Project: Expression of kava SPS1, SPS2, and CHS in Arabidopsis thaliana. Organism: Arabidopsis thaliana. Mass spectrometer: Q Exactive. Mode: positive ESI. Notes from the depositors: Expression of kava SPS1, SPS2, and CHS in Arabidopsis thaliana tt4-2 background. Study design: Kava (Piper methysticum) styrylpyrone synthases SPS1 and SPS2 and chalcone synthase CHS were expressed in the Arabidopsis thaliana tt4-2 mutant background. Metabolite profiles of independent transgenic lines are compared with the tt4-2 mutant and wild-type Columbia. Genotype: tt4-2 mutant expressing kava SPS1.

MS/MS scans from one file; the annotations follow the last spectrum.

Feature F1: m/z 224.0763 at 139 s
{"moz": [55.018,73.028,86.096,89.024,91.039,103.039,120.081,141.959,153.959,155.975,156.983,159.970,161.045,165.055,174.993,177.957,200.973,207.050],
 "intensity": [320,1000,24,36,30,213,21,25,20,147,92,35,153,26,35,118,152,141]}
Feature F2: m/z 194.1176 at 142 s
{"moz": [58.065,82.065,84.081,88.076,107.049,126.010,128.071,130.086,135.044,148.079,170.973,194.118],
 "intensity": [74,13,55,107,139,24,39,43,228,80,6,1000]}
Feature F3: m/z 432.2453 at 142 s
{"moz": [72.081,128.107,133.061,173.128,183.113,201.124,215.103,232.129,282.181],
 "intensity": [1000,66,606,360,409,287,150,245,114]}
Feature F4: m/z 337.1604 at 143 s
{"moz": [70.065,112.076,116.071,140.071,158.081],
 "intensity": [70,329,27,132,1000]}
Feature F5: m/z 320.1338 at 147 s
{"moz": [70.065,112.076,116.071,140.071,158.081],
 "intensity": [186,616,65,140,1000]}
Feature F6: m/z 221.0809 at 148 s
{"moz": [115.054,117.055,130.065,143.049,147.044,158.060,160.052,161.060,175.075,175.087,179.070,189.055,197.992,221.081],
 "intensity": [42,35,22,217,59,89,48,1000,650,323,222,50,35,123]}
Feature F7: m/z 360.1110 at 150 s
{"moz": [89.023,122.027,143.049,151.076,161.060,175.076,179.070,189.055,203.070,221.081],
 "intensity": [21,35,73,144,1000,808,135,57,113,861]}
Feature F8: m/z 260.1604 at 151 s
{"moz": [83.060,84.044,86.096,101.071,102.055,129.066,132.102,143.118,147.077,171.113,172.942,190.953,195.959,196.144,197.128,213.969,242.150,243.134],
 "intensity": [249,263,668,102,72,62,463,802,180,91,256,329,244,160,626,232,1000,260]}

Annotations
F1 (224.0763): C7H14NO7+; most likely C7H10O7 as [M+NH4]+. No structure assigned.
Assigned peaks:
- 207.050 C7H11O7+ (loss of NH3)
- 161.045 C6H9O5+ (loss of CH5NO2)
- 103.039 C4H7O3+ (loss of C3H7NO4)
- 73.028 C3H5O2+ (loss of C4H9NO5)
- 55.018 C3H3O+ (loss of C4H11NO6)
F2 (194.1176): Ion formula C11H16NO2+; adduct and structure open. Estimated probability 0.99.
Assigned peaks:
- 194.118 precursor
- 135.044 C8H7O2+ (loss of C3H9N)
- 130.086 C6H12NO2+ (loss of C5H4)
- 128.071 C6H10NO2+ (loss of C5H6)
- 107.049 C7H7O+ (loss of C4H9NO)
- 88.076 C4H10NO+ (loss of C7H6O)
- 84.081 C5H10N+ (loss of C6H6O2)
- 82.065 C5H8N+ (loss of C6H8O2)
- 58.065 C3H8N+ (loss of C8H8O2)
Chance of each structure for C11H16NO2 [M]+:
- C[N+](C)(C)CC(=O)c1ccc(O)cc1 (in silico): 0.19
- (4-carboxyphenyl)methyl-trimethylazanium, C[N+](C)(C)Cc1ccc(C(=O)O)cc1: 0.04
- C[N+](C)(C)CC(=O)c1cccc(O)c1 (in silico): 0.03
- none of these: 0.74
F3 (432.2453): C18H34N5O7+; most likely C18H33N5O7 as [M+H]+. No structure assigned.
Assigned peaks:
- 282.181 C14H24N3O3+ (loss of C4H10N2O4)
- 232.129 C9H18N3O4+
- 215.103 C9H15N2O4+
- 201.124 C9H17N2O3+
- 183.113 C9H15N2O2+
- 173.128 C8H17N2O2+
- 133.061 C4H9N2O3+
- 128.107 C7H14NO+
- 72.081 C4H10N+
F4 (337.1604): C13H25N2O8+; most likely C13H21NO8 as [M+NH4]+. No structure assigned. Likely class: Carboxylic acids and derivatives.
Assigned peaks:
- 158.081 C7H12NO3+ (loss of C6H13NO5)
- 140.071 C7H10NO2+ (loss of C6H15NO6)
- 112.076 C6H10NO+
- 70.065 C4H8N+
Chance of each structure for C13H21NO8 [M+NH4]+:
- CC(=O)N1CCCC1C(=O)OC1OC(CO)C(O)C(O)C1O (in silico): 0.16
- none of these: 0.84
F5 (320.1338): Ion formula C13H22NO8+; adduct and structure open. Likely class: Carboxylic acids and derivatives.
Assigned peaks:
- 158.081 C7H12NO3+ (loss of C6H10O5)
- 140.071 C7H10NO2+ (loss of C6H12O6)
- 116.071 C5H10NO2+
- 112.076 C6H10NO+
- 70.065 C4H8N+
F6 (221.0809): Ion formula C12H13O4+; adduct and structure open. Possibly an in-source product of F7.
Assigned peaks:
- 221.081 precursor
- 189.055 C11H9O3+ (loss of CH4O)
- 179.070 C10H11O3+ (loss of C2H2O)
- 175.075 C11H11O2+ (loss of CH2O2)
- 161.060 C10H9O2+ (loss of C2H4O2)
- 147.044 C9H7O2+ (loss of C3H6O2)
- 143.049 C10H7O+ (loss of C2H6O3)
- 115.054 C9H7+ (loss of C3H6O4)
F7 (360.1110): The ion is best explained as C15H22NO7S+.
Assigned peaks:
- 221.081 C12H13O4+ (loss of C3H9NO3S)
- 203.070 C12H11O3+ (loss of C3H11NO4S)
- 189.055 C11H9O3+ (loss of C4H13NO4S)
- 179.070 C10H11O3+ (loss of C5H11NO4S)
- 175.076 C11H11O2+ (loss of C4H11NO5S)
- 161.060 C10H9O2+ (loss of C5H13NO5S)
- 151.076 C9H11O2+
- 143.049 C10H7O+
F8 (260.1604): C11H22N3O4+; most likely C11H21N3O4 as [M+H]+. No structure assigned. Likely class: Carboxylic acids and derivatives.
Assigned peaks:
- 243.134 C11H19N2O4+ (loss of NH3)
- 242.150 C11H20N3O3+ (loss of H2O)
- 197.128 C10H17N2O2+ (loss of CH5NO2)
- 196.144 C10H18N3O+ (loss of CH2O2 + H2O)
- 171.113 C8H15N2O2+ (loss of C3H7NO2)
- 147.077 C5H11N2O3+ (loss of C6H11NO)
- 143.118 C7H15N2O+ (loss of C4H7NO3)
- 132.102 C6H14NO2+ (loss of C5H8N2O2)
- 129.066 C5H9N2O2+ (loss of C6H13NO2)
- 102.055 C4H8NO2+ (loss of C7H14N2O2)
- 101.071 C4H9N2O+ (loss of C7H13NO3)
- 86.096 C5H12N+ (loss of C6H10N2O4)
- 84.044 C4H6NO+ (loss of C7H16N2O3)
- 83.060 C4H7N2+ (loss of C7H15NO4)
Chance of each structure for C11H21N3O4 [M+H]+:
- Gln-Ile, CCC(C)C(NC(=O)C(N)CCC(N)=O)C(=O)O: 0.10
- Gln-Leu, CC(C)CC(NC(=O)C(N)CCC(N)=O)C(=O)O: 0.06
- none of these: 0.84
